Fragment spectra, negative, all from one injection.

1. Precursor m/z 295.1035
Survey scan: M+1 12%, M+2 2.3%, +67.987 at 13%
295.1032 9999 <precursor>; 179.0570 146; 143.0348 97; 131.0347 90; 119.0338 1130 <C4H7O4->; 113.0231 1014 <C5H5O3->;
101.0231 1363 <C4H5O3->; 95.0135 162 <C5H3O2->; 89.0232 2435 <C3H5O3->; 85.0283 282 <C4H5O2->; 72.9922 105; 71.0126 1618 <C3H3O2->;
59.0126 3996 <C2H3O2->; 55.0181 89
Best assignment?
Ion C11H19O9-, likely [M-H]- of C11H20O9; structure open. It comes off at 295 s. CE 40.

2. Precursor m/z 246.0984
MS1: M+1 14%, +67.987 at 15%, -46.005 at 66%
246.0972 9999 <precursor>; 228.0876 2140; 216.8114 3444; 216.7849 5663; 207.0377 1017; 146.0811 7016 <C6H12NO3->;
129.0385 2247; 128.0350 2447 <C5H6NO3->; 117.0748 1110; 116.0715 2149 <C5H10NO2->; 102.0557 2771 <C4H8NO2->; 98.0241 2795 <C4H4NO2->
Which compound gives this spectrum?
Ion formula C10H16NO6-; adduct and structure open. Class: Carboxylic acids and derivatives. It comes off at 297 s. CE 40.

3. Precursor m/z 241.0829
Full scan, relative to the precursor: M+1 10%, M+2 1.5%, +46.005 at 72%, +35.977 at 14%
241.0829 9999 <precursor>; 220.9858 85; 198.0772 96; 196.9863 266; 173.0829 324; 151.0504 1172 <C7H7N2O2- (loss of C3H6O3)>;
130.9926 132; 125.0348 518 <C5H5N2O2->; 96.9596 128; 68.9953 75
What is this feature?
Ion C10H13N2O5-, likely [M-H]- of C10H14N2O5; structure open. Class: Pyrimidine nucleosides. It comes off at 293 s. CE 40.
Structure candidates for C10H14N2O5 [M-H]-, most likely first: Thymidine, Cc1cn(C2CC(O)C(CO)O2)c(=O)[nH]c1=O, p=0.12; CC=C1C(=O)NC(=O)N1C1CC(O)C(CO)O1, p=0.04; something else, p=0.84

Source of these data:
Organism or sample type: Triticum aestivum
Instrument: Thermo Q Exactive HF-X Orbitrap
Study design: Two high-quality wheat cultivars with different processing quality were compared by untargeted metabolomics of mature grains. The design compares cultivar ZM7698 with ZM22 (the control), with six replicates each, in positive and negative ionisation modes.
Material: grain
Method: negative polarity, C18
Strain: Zhoumai 22
Extract: 80% methanol
Run details: cultivar: ZM22
Title: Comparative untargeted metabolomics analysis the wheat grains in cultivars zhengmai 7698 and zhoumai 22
